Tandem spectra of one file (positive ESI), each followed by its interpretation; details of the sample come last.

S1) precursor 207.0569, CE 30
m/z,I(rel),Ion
207.057,100,C12H12ClO+ (precursor)
189.110,6,
189.046,6,C12H10Cl+ loss of H2O
179.062,26,C11H12Cl+ loss of CO
179.044,11,
170.073,10,
165.010,8,C9H6ClO+ loss of C3H6
163.031,7,C10H8Cl+ loss of C2H4O
158.068,3,
154.078,4,
153.070,5,C12H9+ loss of H3ClO
152.062,4,
151.031,4,C9H8Cl+ loss of C3H4O
142.078,13,C11H10+•
141.070,5,C11H9+ loss of CH3ClO
141.010,6,C7H6ClO+ loss of C5H6
138.995,18,C7H4ClO+ loss of C5H8
125.015,73,C7H6Cl+ loss of C5H6O
95.049,5,C6H7O+
85.028,7,
67.054,10,C5H7+
Composition C12H12ClO+; not identified further. (p = 0.99).
Possible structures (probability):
  2-(2-chlorophenyl)-2-hydroxycyclohexan-1-one, O=C1CCCCC1(O)c1ccccc1Cl as [M+H-H2O]+, p=0.22
  2-(4-chlorophenyl)cyclohex-2-en-1-one, O=C1CCCC=C1c1ccc(Cl)cc1 as [M+H]+, p=0.04
  2-[(2-chlorophenyl)methylidene]cyclopentan-1-one, O=C1CCCC1=Cc1ccccc1Cl as [M+H]+, p=0.04
  not listed, p=0.70

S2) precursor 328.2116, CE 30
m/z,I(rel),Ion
328.212,100,C17H30NO5+ (precursor)
311.134,3,
269.138,2,C14H21O5+ loss of C3H9N
265.128,2,
251.128,5,C14H19O4+ loss of C3H11NO
167.107,5,C10H15O2+
149.096,3,C10H13O+
144.102,4,C7H14NO2+
125.096,21,C8H13O+
121.101,9,C9H13+
107.085,9,C8H11+
103.039,6,C4H7O3+
97.101,6,C7H13+
93.070,2,C7H9+
85.028,39,C4H5O2+
83.049,3,C5H7O+
81.070,5,C6H9+
79.054,5,C6H7+
67.054,5,C5H7+
60.081,7,C3H10N+
57.034,2,C3H5O+
55.054,3,C4H7+
[M+H]+ of CAR 10:2;O, C17H29NO5 (rule-based lipid annotation). Only the carbons, unsaturation and extra oxygens of the chain are known.

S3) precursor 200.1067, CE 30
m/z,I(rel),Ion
200.107,100,C13H14NO+ (precursor)
198.091,5,
185.083,15,C12H11NO+•
184.076,2,C12H10NO+ loss of CH4
183.068,1,
182.117,2,
182.081,2,
173.096,1,
172.096,4,
170.060,4,C11H8NO+ loss of C2H6
169.089,7,C12H11N+•
168.102,1,
168.081,3,C12H10N+ loss of CH4O
160.076,1,C10H10NO+ loss of C3H4
158.073,2,C11H10O+•
157.089,4,C11H11N+•
156.081,2,C11H10N+ loss of C2H4O
154.086,1,
154.065,1,C11H8N+ loss of C2H6O
144.057,2,C10H8O+•
126.091,3,
105.070,1,C8H9+ loss of C5H5NO
101.060,1,
84.081,1,C5H10N+
Composition C13H14NO+; not identified further. (p = 1.00).

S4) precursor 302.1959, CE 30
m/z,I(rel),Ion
302.197,80,C15H28NO5+ (precursor)
243.159,11,C13H23O4+ loss of C2H5NO
99.080,37,C6H11O+
85.028,100,C4H5O2+
81.070,27,C6H9+
71.086,5,C5H11+
60.081,7,C3H10N+
Level 3: CAR 8:1;O | C15H27NO5 | [M+H]+. The places of the oxygens and of any double bond are not determined.

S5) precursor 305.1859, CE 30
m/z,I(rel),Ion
305.185,66,C17H25N2O3+ (precursor)
245.165,16,C15H21N2O+ loss of C2H4O2
226.849,4,
180.102,100,C10H14NO2+
168.102,4,C9H14NO2+
166.086,24,C9H12NO2+
138.091,18,C8H12NO+
131.068,11,
130.065,8,C9H8N+
124.076,9,C7H10NO+
120.081,5,C8H10N+
108.081,10,C7H10N+
95.086,11,C7H11+
91.054,6,C7H7+
86.032,12,
85.029,30,C4H5O2+
Composition C17H25N2O3+; not identified further. (p = 0.98).

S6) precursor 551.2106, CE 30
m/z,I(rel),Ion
287.100,100,C13H16N2NaO4+
270.074,6,C13H13NNaO4+
226.857,6,
226.847,5,
226.844,6,
226.840,5,
Composition C26H32N4NaO8+; not identified further. Likely class: Carboxylic acids and derivatives. (p = 0.99).

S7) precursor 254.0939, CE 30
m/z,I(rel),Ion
254.094,75,C13H17ClNO2+ (precursor)
237.068,30,C13H14ClO2+ loss of NH3
236.084,7,C13H15ClNO+ loss of H2O
205.041,100,C12H10ClO+ loss of CH7NO
204.057,18,C12H11ClN+ loss of CH6O2
177.047,77,C11H10Cl+ loss of C2H7NO2
170.073,10,C9H13ClN+ loss of C4H4O2
163.031,32,C10H8Cl+ loss of C3H9NO2
142.078,31,C11H10+•
141.070,6,C11H9+
138.011,4,C7H5ClN+
Likely formula C13H16ClNO2 ([M+H]+, ion C13H17ClNO2+). (p = 0.93).

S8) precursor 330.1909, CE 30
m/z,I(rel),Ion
330.192,92,C16H28NO6+ (precursor)
151.075,26,C9H11O2+
144.102,7,C7H14NO2+
127.112,12,C8H15O+
123.117,4,C9H15+
123.080,27,C8H11O+
109.101,39,C8H13+
105.070,5,C8H9+
95.086,10,C7H11+
85.028,100,C4H5O2+
81.070,8,C6H9+
67.054,13,C5H7+
60.081,15,C3H10N+
acylcarnitine; CAR 9:2;O2; C16H27NO6; [M+H]+. The places of the oxygens and of any double bond are not determined.

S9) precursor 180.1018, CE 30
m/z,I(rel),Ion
180.102,100,C10H14NO2+ (precursor)
162.091,4,C10H12NO+ loss of H2O
152.107,1,C9H14NO+ loss of CO
138.091,8,C8H12NO+ loss of C2H2O
136.112,3,C9H14N+ loss of CO2
135.104,1,
134.096,2,C9H12N+ loss of CH2O2
121.089,12,C8H11N+•
120.081,13,C8H10N+ loss of C2H4O2
114.091,1,C6H12NO+ loss of C4H2O
110.096,2,C7H12N+ loss of C3H2O2
108.081,1,C7H10N+ loss of C3H4O2
107.073,1,C7H9N+•
105.033,7,C7H5O+ loss of C3H9NO
Composition C10H14NO2+; not identified further. Likely class: Pyridines and derivatives. (p = 1.00).

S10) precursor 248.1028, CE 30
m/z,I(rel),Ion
248.103,18,C12H14N3O3+ (precursor)
230.092,5,C12H12N3O2+ loss of H2O
226.853,4,
220.096,5,
137.079,4,
130.050,100,C5H8NO3+
120.044,6,C7H6NO+
102.055,18,C4H8NO2+
91.054,16,C7H7+
84.044,47,C4H6NO+
83.060,5,C4H7N2+
Likely formula C12H13N3O3 ([M+H]+, ion C12H14N3O3+). (p = 0.84).

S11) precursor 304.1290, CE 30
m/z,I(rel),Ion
304.129,18,C15H18N3O4+ (precursor)
226.849,4,
158.060,8,C10H8NO+
147.076,11,C5H11N2O3+
145.049,5,C6H9O4+
130.065,78,C9H8N+
130.050,12,C5H8NO3+
129.066,9,C5H9N2O2+
125.096,4,C8H13O+
103.039,4,C4H7O3+
91.054,7,C7H7+
85.028,100,C4H5O2+
84.044,5,C4H6NO+
60.081,9,C3H10N+
Best ion formula, uncertain: C15H18N3O4+. Another ion of the same compound would help confirm this. (p = 0.78).

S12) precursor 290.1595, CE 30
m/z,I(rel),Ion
290.160,100,C13H24NO6+ (precursor)
231.086,6,C10H15O6+ loss of C3H9N
185.044,5,
144.102,4,C7H14NO2+
129.055,20,C6H9O3+
101.023,22,C4H5O3+
87.044,3,C4H7O2+
85.028,80,C4H5O2+
60.081,9,C3H10N+
Lipid: CAR 6:1;O2 (C13H23NO6, [M+H]+). The places of the oxygens and of any double bond are not determined.

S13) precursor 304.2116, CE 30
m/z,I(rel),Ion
304.212,61,C15H30NO5+ (precursor)
158.060,10,
147.076,13,
145.050,4,C6H9O4+
130.065,100,C9H8N+
130.050,15,C5H8NO3+
129.066,11,
91.054,6,C7H7+
86.032,5,
85.028,72,C4H5O2+
84.044,6,C4H6NO+
60.081,5,C3H10N+
Lipid: CAR 8:0;O (C15H29NO5, [M+H]+). The places of the oxygens and of any double bond are not determined.

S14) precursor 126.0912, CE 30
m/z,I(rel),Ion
126.091,100,C7H12NO+ (precursor)
98.060,22,C5H8NO+ loss of C2H4
70.065,1,C4H8N+ loss of C3H4O
Composition C7H12NO+; not identified further. (p = 1.00).
Possible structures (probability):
  1-(3-hydroxypropyl)pyrrolidin-2-one, O=C1CCCN1CCCO as [M+H-H2O]+, p=0.34
  1-prop-2-enylpyrrolidin-2-one, C=CCN1CCCC1=O as [M+H]+, p=0.03
  not listed, p=0.63

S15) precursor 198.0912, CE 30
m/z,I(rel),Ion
198.091,100,C13H12NO+ (precursor)
183.068,25,C12H9NO+•
180.102,4,
170.084,2,
167.073,11,C12H9N+•
166.065,3,C12H8N+ loss of CH4O
155.073,5,C11H9N+•
152.107,4,
140.107,1,
114.066,6,
95.086,2,
86.060,2,
84.044,1,C4H6NO+
81.070,1,
76.039,1,
Composition C13H12NO+; not identified further. (p = 0.97).

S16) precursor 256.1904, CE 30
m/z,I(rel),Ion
256.191,100,C14H26NO3+ (precursor)
238.180,15,C14H24NO2+ loss of H2O
226.854,1,
220.169,10,C14H22NO+ loss of 2 H2O
170.137,1,
169.134,1,
122.097,1,C8H12N+
112.050,2,
108.081,1,C7H10N+
100.076,1,C5H10NO+
96.081,1,C6H10N+
94.065,1,C6H8N+
85.028,1,C4H5O2+
82.065,1,C5H8N+
81.070,1,C6H9+
70.065,1,C4H8N+
69.070,1,C5H9+
Composition C14H26NO3+; not identified further. (p = 1.00).

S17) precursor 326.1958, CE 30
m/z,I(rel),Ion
326.196,100,C17H28NO5+ (precursor)
267.122,14,C14H19O5+ loss of C3H9N
183.101,36,C10H15O3+
165.091,15,C10H13O2+
147.080,5,C10H11O+
144.102,4,C7H14NO2+
137.096,6,C9H13O+
123.080,9,C8H11O+
119.085,3,C9H11+
95.086,7,C7H11+
85.028,79,C4H5O2+
60.081,6,C3H10N+
Level 3: CAR 10:3;O | C17H27NO5 | [M+H]+.

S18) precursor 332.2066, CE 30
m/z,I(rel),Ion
332.207,43,C16H30NO6+ (precursor)
255.159,8,C14H23O4+ loss of C2H7NO2
227.128,5,C12H19O4+
189.112,8,C9H17O4+
153.127,7,C10H17O+
135.117,5,C10H15+
125.096,7,C8H13O+
97.101,5,C7H13+
91.054,8,C7H7+
85.028,100,C4H5O2+
60.081,11,C3H10N+
acylcarnitine; CAR 9:1;O2; C16H29NO6; [M+H]+. Only the carbons, unsaturation and extra oxygens of the chain are known.

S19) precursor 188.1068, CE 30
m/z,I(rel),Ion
188.107,100,C12H14NO+ (precursor)
173.083,20,C11H11NO+•
170.081,8,
170.060,2,
160.076,3,C10H10NO+ loss of C2H4
158.060,2,C10H8NO+ loss of C2H6
157.089,3,C11H11N+•
157.065,2,C11H9O+ loss of CH5N
146.060,21,C9H8NO+ loss of C3H6
145.089,4,C10H11N+•
144.081,5,C10H10N+ loss of C2H4O
143.073,2,
142.086,2,
142.066,1,C10H8N+ loss of C2H6O
131.049,1,C9H7O+ loss of C3H7N
129.070,1,C10H9+ loss of C2H5NO
124.076,2,C7H10NO+ loss of C5H4
118.065,10,C8H8N+ loss of C4H6O
101.060,1,
96.081,2,C6H10N+ loss of C6H4O
86.032,1,
85.028,1,
84.044,5,C4H6NO+
Composition C12H14NO+; not identified further. Possibly formed in the source. (p = 0.96).

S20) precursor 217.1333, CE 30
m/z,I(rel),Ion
217.134,17,C13H17N2O+ (precursor)
200.107,51,C13H14NO+ loss of NH3
188.107,100,C12H14NO+ loss of CH3N
174.092,17,C11H12NO+ loss of C2H5N
80.948,35,
Likely formula C13H16N2O ([M+H]+, ion C13H17N2O+). (p = 0.94).
Possible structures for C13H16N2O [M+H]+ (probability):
  Tetrahydroharmine, COc1ccc2c3c([nH]c2c1)C(C)NCC3, p=0.30
  6-MeO-THH, COc1ccc2[nH]c3c(c2c1)CCNC3C, p=0.07
  not listed, p=0.63

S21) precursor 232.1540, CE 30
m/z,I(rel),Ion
232.154,65,C11H22NO4+ (precursor)
173.081,14,C8H13O4+ loss of C3H9N
85.028,100,C4H5O2+
60.081,6,C3H10N+
Composition C11H22NO4+; not identified further. (p = 1.00).

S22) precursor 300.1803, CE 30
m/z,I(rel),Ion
300.181,83,C15H26NO5+ (precursor)
241.143,10,C13H21O4+ loss of C2H5NO
223.096,5,C12H15O4+ loss of C3H11NO
139.112,7,C9H15O+
139.075,12,C8H11O2+
111.080,7,C7H11O+
97.065,17,C6H9O+
93.070,8,C7H9+
85.028,100,C4H5O2+
69.070,20,C5H9+
60.081,9,C3H10N+
Lipid: CAR 8:2;O (C15H25NO5, [M+H]+). Only the carbons, unsaturation and extra oxygens of the chain are known.
